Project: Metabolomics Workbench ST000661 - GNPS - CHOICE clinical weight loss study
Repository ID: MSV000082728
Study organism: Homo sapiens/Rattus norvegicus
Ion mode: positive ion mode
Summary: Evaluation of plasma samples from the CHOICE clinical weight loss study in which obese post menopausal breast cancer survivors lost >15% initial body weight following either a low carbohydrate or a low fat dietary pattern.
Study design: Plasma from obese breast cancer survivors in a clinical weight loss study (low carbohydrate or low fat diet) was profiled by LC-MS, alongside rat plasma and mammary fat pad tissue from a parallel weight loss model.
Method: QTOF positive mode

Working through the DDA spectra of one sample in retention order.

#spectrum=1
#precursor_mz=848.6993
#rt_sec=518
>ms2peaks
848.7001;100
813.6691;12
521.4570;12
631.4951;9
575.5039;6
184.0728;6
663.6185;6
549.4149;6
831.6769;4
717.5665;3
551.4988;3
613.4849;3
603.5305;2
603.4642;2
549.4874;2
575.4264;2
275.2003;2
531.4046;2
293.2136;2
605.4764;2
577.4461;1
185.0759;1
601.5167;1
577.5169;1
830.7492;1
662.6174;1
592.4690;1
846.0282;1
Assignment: No annotation.

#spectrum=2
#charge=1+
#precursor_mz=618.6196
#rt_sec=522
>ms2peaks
618.6178;100 = precursor
264.2697;88 = C18H34N+
600.6078;28 = C41H78NO+ (H2O lost)
282.2799;20 = C18H36NO+
250.2540;14 = C17H32N+
252.2693;12 = C17H34N+
588.6065;8
354.3726;5 = C23H48NO+
616.6568;4
268.2642;2
Assignment: The ion is C41H80NO2+. Likely class: Sphingolipids. Estimated probability 1.00.

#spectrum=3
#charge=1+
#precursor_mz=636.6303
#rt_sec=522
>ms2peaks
618.6189;100 = C41H80NO2+ (H2O lost)
264.2699;68 = C18H34N+
636.6290;20 = precursor
600.6080;17 = C41H78NO+ (2 H2O lost)
282.2802;12 = C18H36NO+
250.2539;9 = C17H32N+
252.2693;7 = C17H34N+
588.6080;4 = C40H78NO+ (CH4O2 lost)
354.3756;2
Assignment: ceramide; Cer 18:1;O2/23:0; C41H81NO3; [M+H]+. Double-bond positions are not determined.

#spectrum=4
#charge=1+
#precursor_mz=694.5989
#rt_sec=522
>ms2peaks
694.5992;100 = precursor
397.3327;64 = C24H45O4+
589.5200;55 = C38H69O4+ (C4H11NO2 lost)
407.3170;51 = C25H43O4+
575.5050;28 = C37H67O4+ (C5H13NO2 lost)
421.3319;24 = C26H45O4+
561.4879;15 = C36H65O4+ (C6H15NO2 lost)
435.3472;14 = C27H47O4+
395.3166;14 = C24H43O4+
409.3319;9 = C25H45O4+
263.2382;6 = C18H31O+
579.5364;4 = C37H71O4+ (C5H9NO2 lost)
603.5363;3 = C39H71O4+ (C3H9NO2 lost)
677.5748;2
617.5499;2
245.2263;2
381.3005;2
264.2704;1
Assignment: Lipid: TG 39:2 (C42H76O6, [M+NH4]+).

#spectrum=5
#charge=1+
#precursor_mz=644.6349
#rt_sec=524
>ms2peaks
644.6352;100 = precursor
262.2541;46 = C18H32N+
626.6251;10 = C43H80NO+ (H2O lost)
280.2642;8 = C18H34NO+
250.2532;4 = C17H32N+
614.6260;3 = C42H80NO+ (CH2O lost)
276.2700;3 = C19H34N+
264.2690;2 = C18H34N+
382.4048;1
Assignment: The ion is C43H82NO2+. Estimated probability 0.97.

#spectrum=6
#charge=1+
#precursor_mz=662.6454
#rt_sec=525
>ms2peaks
644.6354;100 = C43H82NO2+ (H2O lost)
262.2540;46 = C18H32N+
662.6436;24 = precursor
626.6228;13 = C43H80NO+ (2 H2O lost)
280.2639;8 = C18H34NO+
250.2537;4
276.2689;3
264.2701;3
614.6276;3
Assignment: Ion C43H84NO3+, likely [M+H]+ of C43H83NO3; structure open. Estimated probability 0.98.

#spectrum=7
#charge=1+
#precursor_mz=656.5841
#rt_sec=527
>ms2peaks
383.3173;100 = C23H43O4+
551.5042;85 = C35H67O4+ (C4H11NO2 lost)
656.5834;24 = precursor
355.2858;23 = C21H39O4+
411.3479;10 = C25H47O4+
579.5354;9 = C37H71O4+ (C2H7NO2 lost)
239.2379;8 = C16H31O+
384.1487;6
382.1090;3
523.4725;3
654.4984;2
Assignment: triacylglycerol; TG 36:0; C39H74O6; [M+NH4]+.

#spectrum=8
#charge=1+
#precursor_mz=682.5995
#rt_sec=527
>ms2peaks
409.3326;100 = C25H45O4+
383.3169;96 = C23H43O4+
577.5203;85 = C37H69O4+ (C4H11NO2 lost)
549.4886;48 = C35H65O4+ (C6H15NO2 lost)
682.5992;48 = precursor
437.3641;37 = C27H49O4+
521.4577;17 = C33H61O4+ (C8H19NO2 lost)
493.4265;17 = C31H57O4+ (C10H23NO2 lost)
381.3010;12 = C23H41O4+
465.3950;12 = C29H53O4+
411.3478;11 = C25H47O4+
605.5504;8 = C39H73O4+ (C2H7NO2 lost)
265.2534;6 = C18H33O+
439.3788;5 = C27H51O4+
665.5716;4
239.2377;3
495.4412;3
680.4354;2
Assignment: triacylglycerol; TG 38:1; C41H76O6; [M+NH4]+.

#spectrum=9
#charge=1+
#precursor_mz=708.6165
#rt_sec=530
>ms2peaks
411.3471;100 = C25H47O4+
519.4410;81 = C33H59O4+ (C10H23NO2 lost)
547.4721;80 = C35H63O4+ (C8H19NO2 lost)
491.4096;78 = C31H55O4+
463.3783;72 = C29H51O4+
708.6134;41 = precursor
409.3315;37 = C25H45O4+
575.5036;22 = C37H67O4+ (C6H15NO2 lost)
603.5351;16 = C39H71O4+ (C4H11NO2 lost)
435.3467;14 = C27H47O4+
263.2372;10 = C18H31O+
437.3624;8 = C27H49O4+
691.5881;5 = C43H79O6+ (NH3 lost)
465.3932;4 = C29H53O4+
155.1432;3
245.2266;3
706.3654;3
521.4551;3
183.1742;3
127.1123;3
211.2054;2
95.0872;2
Assignment: Lipid: TG 40:2 (C43H78O6, [M+NH4]+). Only the total of carbons and double bonds is known.

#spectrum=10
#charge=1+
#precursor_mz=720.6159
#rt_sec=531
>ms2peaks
720.6134;100 = precursor
423.3477;32 = C26H47O4+
615.5349;24 = C40H71O4+ (C4H11NO2 lost)
407.3158;22 = C25H43O4+
463.3777;17 = C29H51O4+
547.4724;16 = C35H63O4+ (C9H19NO2 lost)
411.3466;13 = C25H47O4+
519.4412;12 = C33H59O4+
491.4107;10 = C31H55O4+
421.3335;10 = C26H45O4+
601.5195;8 = C39H69O4+ (C5H13NO2 lost)
409.3301;6
435.3463;5 = C27H47O4+
703.5876;5 = C44H79O6+ (NH3 lost)
575.5061;5 = C37H67O4+ (C7H15NO2 lost)
425.3635;4 = C26H49O4+
263.2357;4
603.5401;4 = C42H69NO+•
587.5008;4
579.5338;3 = C37H71O4+ (C7H11NO2 lost)
533.4518;3
559.4741;3 = C36H63O4+ (C8H19NO2 lost)
447.3421;2
184.0736;2
489.3879;2
475.3754;2
561.4875;2 = C36H65O4+ (C8H17NO2 lost)
461.3620;2 = C29H49O4+
Assignment: Level 3: TG 41:3 | C44H78O6 | [M+NH4]+. Sum composition; the individual chains are not resolved.

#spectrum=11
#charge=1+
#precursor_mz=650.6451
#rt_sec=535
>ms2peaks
632.6358;100 = C42H82NO2+ (H2O lost)
264.2703;90 = C18H34N+
614.6250;44 = C42H80NO+ (2 H2O lost)
282.2807;32 = C18H36NO+
650.6457;25 = precursor
252.2699;20 = C17H34N+
602.6252;13 = C41H80NO+ (CH4O2 lost)
633.7053;8
368.3899;8 = C24H50NO+
630.6284;5
Assignment: Fragments are those of a ceramide. Mass fits Cer 18:1;O2/24:0, C42H83NO3, as [M+H]+. Double-bond positions are not determined.

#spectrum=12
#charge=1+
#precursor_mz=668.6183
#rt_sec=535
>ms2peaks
633.5815;100 = C41H77O4+ (H2O + NH3 lost)
339.2902;27 = C21H39O3+
369.3375;26 = C23H45O3+
668.6158;25 = precursor
651.5884;3
341.3050;3
395.3161;3
383.3181;2
563.4980;2
Assignment: diacylglycerol; DG 18:1_20:0; C41H78O5; [M+NH4]+.

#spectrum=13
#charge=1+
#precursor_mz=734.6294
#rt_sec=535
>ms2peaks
601.5205;100 = C39H69O4+ (C6H15NO2 lost)
437.3642;98 = C27H49O4+
435.3488;83 = C27H47O4+
734.6304;55 = precursor
573.4891;31 = C37H65O4+ (C8H19NO2 lost)
463.3795;29 = C29H51O4+
717.6044;17 = C45H81O6+ (NH3 lost)
545.4576;15 = C35H61O4+ (C10H23NO2 lost)
491.4109;12 = C31H55O4+
547.4734;10 = C35H63O4+ (C10H21NO2 lost)
489.3948;10 = C31H53O4+
263.2385;8 = C18H31O+
517.4255;7 = C33H57O4+
519.4429;7 = C33H59O4+
732.3017;3
265.2541;3
699.5926;3
245.2274;2
Assignment: triacylglycerol; TG 42:3; C45H80O6; [M+NH4]+.

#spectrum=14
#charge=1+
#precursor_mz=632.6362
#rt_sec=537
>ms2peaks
264.2699;100 = C18H34N+
632.6348;60 = precursor
293.2122;24
614.6241;20 = C42H80NO+ (H2O lost)
294.2153;20
282.2803;16 = C18H36NO+
252.2687;10 = C17H34N+
602.6255;5 = C41H80NO+ (CH2O lost)
368.3896;3
614.4855;3
275.2023;2
Assignment: The ion is C42H82NO2+. Likely class: Sphingolipids. Estimated probability 1.00.

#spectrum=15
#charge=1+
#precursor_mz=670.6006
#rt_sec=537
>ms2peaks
670.5987;100 = precursor
397.3324;77 = C24H45O4+
565.5207;45 = C36H69O4+ (C4H11NO2 lost)
383.3174;36 = C23H43O4+
537.4892;27 = C34H65O4+ (C6H15NO2 lost)
411.3472;27 = C25H47O4+
369.3002;14 = C22H41O4+
551.5071;12
425.3620;6 = C26H49O4+
264.2693;6 = C18H34N+
509.4581;6 = C32H61O4+ (C8H19NO2 lost)
355.2842;3
239.2354;3
593.5465;2
439.3840;2
635.5858;2
293.2206;2
71.0878;2
Assignment: Lipid: TG 37:0 (C40H76O6, [M+NH4]+).

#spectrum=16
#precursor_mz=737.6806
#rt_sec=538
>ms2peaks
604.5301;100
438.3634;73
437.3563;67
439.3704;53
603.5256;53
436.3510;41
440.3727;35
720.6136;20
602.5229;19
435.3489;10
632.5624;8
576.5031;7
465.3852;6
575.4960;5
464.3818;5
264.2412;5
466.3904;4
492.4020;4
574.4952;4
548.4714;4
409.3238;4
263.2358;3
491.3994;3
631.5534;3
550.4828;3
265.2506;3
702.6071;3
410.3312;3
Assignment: No annotation.

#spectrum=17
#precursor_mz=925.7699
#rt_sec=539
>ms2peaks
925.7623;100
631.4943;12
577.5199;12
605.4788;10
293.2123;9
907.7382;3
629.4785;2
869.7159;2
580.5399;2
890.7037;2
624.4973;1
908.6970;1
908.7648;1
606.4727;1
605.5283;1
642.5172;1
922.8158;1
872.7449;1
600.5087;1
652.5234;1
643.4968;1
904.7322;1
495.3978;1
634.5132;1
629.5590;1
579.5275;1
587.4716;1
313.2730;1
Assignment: Unknown.

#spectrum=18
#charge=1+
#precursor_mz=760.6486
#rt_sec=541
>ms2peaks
463.3792;100 = C29H51O4+
599.5035;99 = C39H67O4+ (C8H19NO2 lost)
760.6448;41 = precursor
743.6182;39 = C47H83O6+ (NH3 lost)
263.2378;10 = C18H31O+
465.3934;7 = C29H53O4+
461.3625;5 = C29H49O4+
725.6081;5 = C47H81O5+ (H2O + NH3 lost)
758.2352;4
127.1130;4
337.2758;3
245.2273;3
489.3935;3
461.9178;3
261.2223;3
571.4720;3
201.1494;3
491.4106;3
573.4871;3
464.2929;2
319.2639;2
Assignment: Lipid: TG 44:4 (C47H82O6, [M+NH4]+).

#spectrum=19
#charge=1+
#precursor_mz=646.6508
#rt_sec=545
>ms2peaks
646.6520;100 = precursor
264.2701;50 = C18H34N+
628.6403;12 = C43H82NO+ (H2O lost)
282.2801;8 = C18H36NO+
278.2853;4 = C19H36N+
252.2694;4 = C17H34N+
616.6417;2 = C42H82NO+ (CH2O lost)
382.4053;2
292.3005;1
Assignment: The ion is C43H84NO2+. Likely class: Sphingolipids. Estimated probability 0.99.

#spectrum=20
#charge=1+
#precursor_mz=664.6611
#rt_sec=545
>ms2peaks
646.6510;100 = C43H84NO2+ (H2O lost)
264.2695;49 = C18H34N+
664.6638;16 = precursor
628.6385;14 = C43H82NO+ (2 H2O lost)
282.2803;7 = C18H36NO+
278.2849;4 = C19H36N+
252.2702;4 = C17H34N+
616.6409;3
382.4074;2
Assignment: Fragments are those of a ceramide. Mass fits Cer 18:1;O2/25:0, C43H85NO3, as [M+H]+.

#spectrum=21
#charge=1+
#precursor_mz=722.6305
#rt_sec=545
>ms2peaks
722.6295;100 = precursor
425.3635;47 = C26H49O4+
589.5194;26 = C38H69O4+ (C6H15NO2 lost)
561.4887;23 = C36H65O4+ (C8H19NO2 lost)
435.3476;22 = C27H47O4+
463.3789;22 = C29H51O4+
423.3483;20 = C26H47O4+
449.3634;15 = C28H49O4+
575.5031;14 = C37H67O4+ (C7H17NO2 lost)
617.5511;14 = C40H73O4+ (C4H11NO2 lost)
603.5342;11 = C39H71O4+ (C5H13NO2 lost)
407.3178;8 = C25H43O4+
409.3335;6 = C25H45O4+
263.2375;3 = C18H31O+
421.3311;2 = C26H45O4+
477.3939;2 = C30H53O4+
547.4714;2 = C35H63O4+ (C9H21NO2 lost)
437.3627;2
705.5980;2
533.4580;1
491.4111;1
687.6134;1
245.2271;1
Assignment: [M+NH4]+ of TG 41:2, C44H80O6 (rule-based lipid annotation). Only the total of carbons and double bonds is known.

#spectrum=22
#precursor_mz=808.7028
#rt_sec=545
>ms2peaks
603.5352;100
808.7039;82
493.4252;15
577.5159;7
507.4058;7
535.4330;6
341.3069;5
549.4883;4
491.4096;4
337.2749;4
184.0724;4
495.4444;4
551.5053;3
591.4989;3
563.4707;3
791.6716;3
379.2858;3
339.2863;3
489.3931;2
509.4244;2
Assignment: Not annotated.
